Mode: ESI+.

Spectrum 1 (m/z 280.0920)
strong (>30%): 104.107 [C5H14NO+ choline] 221.019 [C5H11NaO6P+ (*CCOP(=O)([O-])OCC(O)CO)] 280.092 [C8H20NNaO6P+ precursor]
medium (5-30%): 86.097 [C5H12N+ loss of C3H8NaO6P]
weak (<5%): 248.113
Interpretation: [M+Na]+ of C8H20NO6P: Glycero-3-phosphocholine, C[N+](C)(C)CCOP(=O)([O-])OCC(O)CO. tR 0.6 min.
Ranked candidates for C8H20NO6P [M+Na]+: Glycero-3-phosphocholine, C[N+](C)(C)CCOP(=O)([O-])OCC(O)CO (98%) | none of these (2%)

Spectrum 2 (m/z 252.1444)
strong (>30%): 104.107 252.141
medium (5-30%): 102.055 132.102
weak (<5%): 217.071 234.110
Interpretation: No annotation. tR 0.7 min.

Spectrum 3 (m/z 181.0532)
strong (>30%): 85.029 [C4H5O2+ loss of C2H8O2S] 117.055 [C5H9O3+ loss of CH4OS]
medium (5-30%): 89.023 [C3H5O3+ loss of C3H8OS] 89.060 [C4H9O2+ loss of C2H4O2S] 135.048 [C5H11O2S+ loss of CH2O2] 139.086 149.027 [C5H9O3S+ loss of CH4O] 153.066 181.052 [C6H13O4S+ precursor]
Interpretation: Ion C6H13O4S+, likely [M+H]+ of C6H12O4S; structure open. tR 1.0 min.

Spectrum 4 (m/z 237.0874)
strong (>30%): 146.060 [C9H8NO+ loss of C2H5NO3]
medium (5-30%): 237.087 [C11H13N2O4+ precursor]
Interpretation: Ion formula C11H13N2O4+; adduct and structure open. tR 1.0 min.
Ranked candidates for C11H12N2O4 [M+H]+: 3-(3-hydroxy-2-oxo-2,3-dihydro-1H-indol-3-yl)-alanine, NC(CC1(O)C(=O)Nc2ccccc21)C(=O)O (34%) | O=C(O)C(Cc1c[nH]c2ccc(O)cc12)NO (6%) | Formylkynurenine, NC(CC(=O)c1ccccc1NC=O)C(=O)O (4%) | none of these (56%)

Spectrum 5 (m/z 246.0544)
strong (>30%): 200.049 [C7H10N3O2S+ loss of CH2O2] 246.054 [C8H12N3O4S+ precursor]
medium (5-30%): 95.060 [C5H7N2+ loss of C3H5NO4S] 97.076 [C5H9N2+ loss of C3H3NO4S] 111.055 [C5H7N2O+ loss of C3H5NO3S] 138.055 [C7H8NO2+ loss of CH4N2O2S] 138.103 [C7H12N3+ loss of CO4S] 152.082 [C7H10N3O+ loss of CH2O3S]
weak (<5%): 109.076 [C6H9N2+ loss of C2H3NO4S] 126.055 [C6H8NO2+ loss of C2H4N2O2S] 135.079 136.087 159.022 218.059 [C7H12N3O3S+ loss of CO] 228.066
Interpretation: Formula only (level 4): C8H11N3O4S, [M+H]+. tR 1.3 min.

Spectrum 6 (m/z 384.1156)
strong (>30%): 252.073 [C9H10N5O4+ (*n1cnc2c(NC(CC(=O)O)C(=O)O)ncnc21)]
medium (5-30%): 136.062 [C5H6N5+ protonated adenine] 162.077 [C7H8N5+] 206.067 234.062 [C9H8N5O3+ loss of C5H10O5] 384.117 [C14H18N5O8+ precursor]
weak (<5%): 188.057 [C8H6N5O+ loss of C6H12O7] 192.052 [C7H6N5O2+ loss of C7H12O6] 366.160 367.104
Interpretation: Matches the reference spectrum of S-N6-succinyladenosine. Formula C14H17N5O8, ion [M+H]+, structure O=C(O)CC(Nc1ncnc2c1ncn2C1OC(CO)C(O)C1O)C(=O)O. tR 2.0 min.

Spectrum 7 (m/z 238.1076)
strong (>30%): 146.096 [C10H12N+ loss of C2H4O4] 192.102 [C11H14NO2+ loss of CH2O2] 238.107 [C12H16NO4+ precursor]
medium (5-30%): 120.081 [C8H10N+ loss of C4H6O4] 220.061 220.097 [C12H14NO3+ loss of H2O]
weak (<5%): 119.073 164.108 [C10H14NO+ loss of C2H2O3] 174.091 176.107 192.065 220.133
Interpretation: Ion C12H16NO4+, likely [M+H]+ of C12H15NO4; structure open. tR 2.1 min.

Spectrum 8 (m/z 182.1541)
strong (>30%): 81.070 [C6H9+ loss of C5H11NO] 123.117 [C9H15+ loss of C2H5NO] 133.101 [C10H13+ loss of CH7NO] 182.154 [C11H20NO+ precursor]
medium (5-30%): 91.054 [C7H7+ loss of C4H13NO] 93.070 [C7H9+ loss of C4H11NO] 112.076 [C6H10NO+ loss of C5H10] 136.076 140.071 151.112 [C10H15O+ loss of CH5N] 164.071
weak (<5%): 79.054 [C6H7+ loss of C5H13NO] 94.065 [C6H8N+ loss of C5H12O] 95.086 [C7H11+ loss of C4H9NO] 105.070 [C8H9+ loss of C3H11NO] 107.086 [C8H11+ loss of C3H9NO] 109.101 [C8H13+ loss of C3H7NO] 122.060 124.075 [C7H10NO+ loss of C4H10] 133.080 164.107 168.066
Interpretation: Ion formula C11H20NO+; adduct and structure open. tR 2.5 min.

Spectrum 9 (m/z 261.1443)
strong (>30%): 84.045 [C4H6NO+ loss of C7H15NO4] 86.097 [C5H12N+ loss of C6H9NO5] 132.102 [C6H14NO2+ loss of C5H7NO3]
medium (5-30%): 130.050 [C5H8NO3+ loss of C6H13NO2] 163.112 180.074 198.112 [C10H16NO3+ loss of CH5NO2] 215.083 217.097 243.076 243.114 244.090 244.118 [C11H18NO5+ loss of NH3]
weak (<5%): 86.060 142.050 [C6H8NO3+ loss of C5H13NO2] 152.079 169.086 215.118 233.094
Interpretation: Ion C11H21N2O5+, likely [M+H]+ of C11H20N2O5; structure open. tR 2.7 min.
Ranked candidates for C11H20N2O5 [M+H]+: gamma-Glutamylleucine, CC(C)CC(NC(=O)CCC(N)C(=O)O)C(=O)O (30%) | gamma-Glu-Ile, CCC(C)C(NC(=O)CCC(N)C(=O)O)C(=O)O (11%) | none of these (59%)

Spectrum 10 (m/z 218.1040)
strong (>30%): 218.104 [C10H12N5O+ precursor]
medium (5-30%): 203.080 [C9H9N5O+•]
weak (<5%): 86.097 120.081 [C8H10N+ loss of C2H2N4O] 126.055 137.060 159.064 172.087 202.072 [C9H8N5O+ loss of CH4]
Interpretation: Best ion formula, uncertain: C10H12N5O+. tR 2.8 min.

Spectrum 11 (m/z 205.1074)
strong (>30%): 95.049 [C6H7O+ loss of C3H10O4] 127.075 [C7H11O2+ loss of C2H6O3] 155.070 [C8H11O3+ loss of CH6O2]
medium (5-30%): 75.044 [C3H7O2+ loss of C6H10O3] 81.034 [C5H5O+ loss of C4H12O4] 85.065 [C5H9O+ loss of C4H8O4] 97.065 [C6H9O+ loss of C3H8O4] 99.044 [C5H7O2+ loss of C4H10O3] 99.081 [C6H11O+ loss of C3H6O4] 109.029 [C6H5O2+ loss of C3H12O3] 112.052 113.060 [C6H9O2+ loss of C3H8O3] 123.044 [C7H7O2+ loss of C2H10O3] 127.039 [C6H7O3+ loss of C3H10O2] 141.055 [C7H9O3+ loss of C2H8O2] 146.060 159.102 [C8H15O3+ loss of CH2O2] 160.076 187.087 187.124 188.071
weak (<5%): 87.044 [C4H7O2+ loss of C5H10O3]
Interpretation: Ion C9H17O5+, likely [M+H]+ of C9H16O5; structure open. tR 2.8 min.

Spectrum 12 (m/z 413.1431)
strong (>30%): 136.062 [C5H6N5+] 162.041 [C6H4N5O+] 281.099 [C10H13N6O4+ loss of C5H8O4]
medium (5-30%): 120.066 [C4H10NO3+]
weak (<5%): 349.129 378.124 395.145 396.131 413.146 [C15H21N6O8+ precursor]
Interpretation: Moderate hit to N6-Threonylcarbamoyladenosine, CC(O)C(NC(=O)Nc1ncnc2c1ncn2C1OC(CO)C(O)C1O)C(=O)O; C15H20N6O8 as [M+H]+. The formula is firmer than the structure. tR 3.0 min.

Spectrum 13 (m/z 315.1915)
strong (>30%): 315.193 [C15H27N2O5+ precursor]
medium (5-30%): 194.118 [C11H16NO2+ loss of C4H11NO3] 254.139 [C13H20NO4+ loss of C2H7NO] 283.165 [C14H23N2O4+ loss of CH4O] 297.181 [C15H25N2O4+ loss of H2O]
weak (<5%): 105.070 [C8H9+] 107.086 [C8H11+] 109.065 [C7H9O+] 133.065 [C9H9O+ loss of C6H18N2O4] 151.076 [C9H11O2+ loss of C6H16N2O3] 161.060 [C10H9O2+ loss of C5H18N2O3] 176.107 204.102 [C12H14NO2+ loss of C3H13NO3] 205.086 [C12H13O3+ loss of C3H14N2O2] 222.112 [C12H16NO3+ loss of C3H11NO2] 226.144 [C12H20NO3+ loss of C3H7NO2] 233.081 236.128 [C13H18NO3+ loss of C2H9NO2] 251.090 269.193 297.091 298.129
Interpretation: Level 4: C15H26N2O5 | [M+H]+. tR 3.2 min.

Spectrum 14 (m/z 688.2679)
strong (>30%): 84.045 [C4H6NO+] 144.066 [C6H10NO3+] 150.055 [C8H8NO2+] 182.081 [C9H12NO3+] 255.098 [C11H15N2O5+]
medium (5-30%): 122.060 [C7H8NO+] 130.050 [C5H8NO3+] 147.077 [C5H11N2O3+] 161.092 [C6H13N2O3+] 168.066 [C8H10NO3+] 195.077 [C9H11N2O3+] 196.061 [C9H10NO4+] 209.093 [C10H13N2O3+] 210.076 [C10H12NO4+] 213.087 [C9H13N2O4+] 227.103 [C10H15N2O4+] 241.082 [C10H13N2O5+] 269.114 [C12H17N2O5+] 273.108 [C11H17N2O6+] 287.123 628.246 [C26H38N5O13+ loss of C2H4O2] 656.243 [C27H38N5O14+ loss of CH4O]
Interpretation: Ion C28H42N5O15+, likely [M+H]+ of C28H41N5O15; structure open. tR 3.4 min.

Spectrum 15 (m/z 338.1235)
strong (>30%): 306.097 [C15H16NO6+ loss of CH4O] 338.124 [C16H20NO7+ precursor]
medium (5-30%): 246.076 [C13H12NO4+ loss of C3H8O3] 262.107 [C14H16NO4+ loss of C2H4O3] 278.102 [C14H16NO5+ loss of C2H4O2] 320.114 [C16H18NO6+ loss of H2O]
weak (<5%): 162.091 218.081 234.112 264.086 [C13H14NO5+ loss of C3H6O2] 288.086 [C15H14NO5+ loss of CH6O2] 320.151 321.142
Interpretation: Ion formula C16H20NO7+; adduct and structure open. tR 3.4 min.

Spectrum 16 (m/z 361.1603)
strong (>30%): 138.055 [C7H8NO2+]
medium (5-30%): 96.044 [C5H6NO+] 98.060 [C5H8NO+] 116.071 [C5H10NO2+] 126.055 [C6H8NO2+] 144.066 [C6H10NO3+] 168.066 [C8H10NO3+ loss of C7H15NO5] 176.092 [C7H14NO4+ loss of C8H11NO4] 186.076 [C8H12NO4+ loss of C7H13NO4]
weak (<5%): 104.071 [C4H10NO2+]
Interpretation: Best ion formula, uncertain: C15H25N2O8+. tR 3.7 min.
Ranked candidates: COC(=O)C(C)NC(=O)C(C)OC1C(O)C2COC(O2)C1NC(C)=O as [M+H]+ (in silico) (9%) | COC(=O)C(C)NC(=O)C(C)OC1C(O)C(CO)OC(O)C1NC(C)=O as [M+H-H2O]+ (in silico) (4%) | none of these (87%)

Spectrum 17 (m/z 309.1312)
strong (>30%): 150.078 [C6H8N5+ loss of C6H9NO4]
medium (5-30%): 291.132
weak (<5%): 189.090 203.105 245.118 277.118 292.119
Interpretation: Ion C12H17N6O4+, likely [M+H]+ of C12H16N6O4; structure open. tR 3.8 min.
Ranked candidates for C12H16N6O4 [M+H]+: CNC(=O)C1OC(n2cnc3c(NC)ncnc32)C(O)C1O (27%) | none of these (73%)

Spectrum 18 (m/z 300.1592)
strong (>30%): 300.159 [C18H22NO3+ precursor]
medium (5-30%): 96.081 [C6H10N+] 217.086 [C13H13O3+ loss of C5H9N]
weak (<5%): 84.081 [C5H10N+] 86.097 [C5H12N+] 177.091 [C11H13O2+ loss of C7H9NO] 191.107 [C12H15O2+ loss of C6H7NO] 205.086 [C12H13O3+ loss of C6H9N] 208.097 [C11H14NO3+ loss of C7H8] 218.113 219.102 [C13H15O3+ loss of C5H7N] 222.113 [C12H16NO3+ loss of C6H6] 237.112 247.096 250.107 254.118 [C16H16NO2+ loss of C2H6O] 265.107 265.140 268.118 272.165 [C17H22NO2+ loss of CO] 282.136 283.116
Interpretation: Ion formula C18H22NO3+; adduct and structure open. tR 4.0 min.

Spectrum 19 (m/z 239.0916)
strong (>30%): 105.070 [C8H9+ loss of C4H6O5] 133.065 [C9H9O+ loss of C3H6O4] 151.075 [C9H11O2+ loss of C3H4O3] 161.060 [C10H9O2+ loss of C2H6O3] 165.091 [C10H13O2+ loss of C2H2O3] 193.086 [C11H13O3+ loss of CH2O2]
medium (5-30%): 91.054 [C7H7+ loss of C5H8O5] 107.086 [C8H11+ loss of C4H4O5] 109.065 [C7H9O+ loss of C5H6O4] 123.080 [C8H11O+ loss of C4H4O4] 135.080 [C9H11O+ loss of C3H4O4] 137.060 [C8H9O2+ loss of C4H6O3] 147.081 [C10H11O+ loss of C2H4O4] 179.070 [C10H11O3+ loss of C2H4O2] 225.076 [C11H13O5+ loss of CH2] 239.090 [C12H15O5+ precursor]
weak (<5%): 79.054 [C6H7+ loss of C6H8O5] 93.070 [C7H9+ loss of C5H6O5] 175.075 179.105 211.096 221.081
Interpretation: Ion formula C12H15O5+; adduct and structure open. tR 4.0 min.

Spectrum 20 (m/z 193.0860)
strong (>30%): 105.070 [C8H9+ loss of C3H4O3] 133.065 [C9H9O+ loss of C2H4O2] 193.086 [C11H13O3+ precursor]
medium (5-30%): 91.054 [C7H7+ loss of C4H6O3] 119.086 [C9H11+ loss of C2H2O3] 123.080 [C8H11O+ loss of C3H2O2] 133.101 147.081 [C10H11O+ loss of CH2O2] 151.076 [C9H11O2+ loss of C2H2O] 161.060 [C10H9O2+ loss of CH4O] 165.091 [C10H13O2+ loss of CO] 175.075 [C11H11O2+ loss of H2O]
weak (<5%): 79.054 93.070 107.085 109.065 119.049 137.096 147.117 158.084 163.075
Interpretation: Ion formula C11H13O3+; adduct and structure open. Possibly an in-source product of scan 19. tR 4.0 min.

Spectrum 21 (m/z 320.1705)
strong (>30%): 189.091 [C12H13O2+ loss of C2H13NO5] 221.118 [C13H17O3+ loss of CH9NO4] 239.128 [C13H19O4+ loss of CH7NO3] 249.112 [C14H17O4+ loss of H9NO3]
medium (5-30%): 147.081 [C10H11O+ loss of C4H15NO6] 161.096 [C11H13O+ loss of C3H13NO6] 171.080 [C12H11O+ loss of C2H15NO6] 179.107 [C11H15O2+ loss of C3H11NO5] 207.102 [C12H15O3+ loss of C2H11NO4] 217.086 [C13H13O3+ loss of CH13NO4] 235.097 [C13H15O4+ loss of CH11NO3] 253.107 [C13H17O5+ loss of CH9NO2] 267.123 [C14H19O5+ loss of 2 H2O + NH3] 285.133 [C14H21O6+ loss of H2O + NH3]
weak (<5%): 119.086 193.123 [C12H17O2+ loss of C2H9NO5] 203.107 225.112 [C12H17O4+ loss of C2H9NO3] 285.097 288.160 302.143 303.142
Interpretation: Ion C14H26NO7+, likely [M+NH4]+ of C14H22O7; structure open. tR 4.0 min.

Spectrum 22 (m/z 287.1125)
strong (>30%): 137.060 [C8H9O2+ loss of C5H10O5] 209.081 [C11H13O4+ loss of C2H6O3] 237.076 [C12H13O5+ loss of CH6O2] 255.086 [C12H15O6+ loss of CH4O]
medium (5-30%): 109.065 [C7H9O+ loss of C6H10O6] 163.075 [C10H11O2+ loss of C3H8O5] 175.075 [C11H11O2+ loss of C2H8O5] 191.070 [C11H11O3+ loss of C2H8O4] 219.065 [C12H11O4+ loss of CH8O3]
weak (<5%): 135.080 149.060 [C9H9O2+ loss of C4H10O5] 181.086 [C10H13O3+ loss of C3H6O4]
Interpretation: Ion C13H19O7+, likely [M+H]+ of C13H18O7; structure open. tR 4.1 min.

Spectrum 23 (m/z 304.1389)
strong (>30%): 137.060 [C8H9O2+ loss of C5H13NO5] 209.081 [C11H13O4+ loss of C2H9NO3] 237.076 [C12H13O5+ loss of CH9NO2] 255.086 [C12H15O6+ loss of CH7NO]
medium (5-30%): 109.065 [C7H9O+ loss of C6H13NO6] 163.075 [C10H11O2+ loss of C3H11NO5] 175.075 [C11H11O2+ loss of C2H11NO5] 191.070 [C11H11O3+ loss of C2H11NO4] 219.066 [C12H11O4+ loss of CH11NO3] 223.097 [C12H15O4+ loss of CH7NO3] 241.107 [C12H17O5+ loss of CH5NO2] 251.092 [C13H15O5+ loss of 2 H2O + NH3] 269.102 [C13H17O6+ loss of H2O + NH3] 273.097 [C12H17O7+ loss of CH5N] 287.112 [C13H19O7+ loss of NH3]
weak (<5%): 149.060 181.086 [C10H13O3+ loss of C3H9NO4] 195.102
Interpretation: Ion C13H22NO7+, likely [M+NH4]+ of C13H18O7; structure open. tR 4.1 min.

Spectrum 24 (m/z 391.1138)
strong (>30%): 271.071 [C14H11N2O4+ loss of C4H8O4] 299.066 [C15H11N2O5+ loss of C3H8O3]
medium (5-30%): 243.077 [C13H11N2O3+ loss of C5H8O5] 281.056 [C15H9N2O4+ loss of C3H10O4]
weak (<5%): 220.134 227.082 245.093 313.081 341.077 359.087
Interpretation: Ion C18H19N2O8+, likely [M+H]+ of C18H18N2O8; structure open. tR 4.1 min.

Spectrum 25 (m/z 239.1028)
strong (>30%): 161.071 [C9H9N2O+ loss of C2H6O3] 207.077 [C10H11N2O3+ loss of CH4O] 221.092 [C11H13N2O3+ loss of H2O] 239.103 [C11H15N2O4+ precursor]
medium (5-30%): 133.076 [C8H9N2+ loss of C3H6O4] 179.082 [C9H11N2O2+ loss of C2H4O2] 189.066 [C10H9N2O2+ loss of CH6O2] 193.098 [C10H13N2O2+ loss of CH2O2]
weak (<5%): 145.076 147.055 [C8H7N2O+ loss of C3H8O3] 179.105 180.089 194.104
Interpretation: Ion C11H15N2O4+, likely [M+H]+ of C11H14N2O4; structure open. tR 4.2 min.
Ranked candidates for C11H14N2O4 [M+H]+: 3-[5-(3-methoxy-3-oxopropyl)pyrazin-2-yl]propanoic acid, COC(=O)CCc1cnc(CCC(=O)O)cn1 (18%) | none of these (82%)

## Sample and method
Source given for the study: environmental samples
Instrument: Q Exactive
Run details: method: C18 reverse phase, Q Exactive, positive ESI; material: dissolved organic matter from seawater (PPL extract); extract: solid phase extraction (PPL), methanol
Dataset: Lab ETNP 2017 and 2018
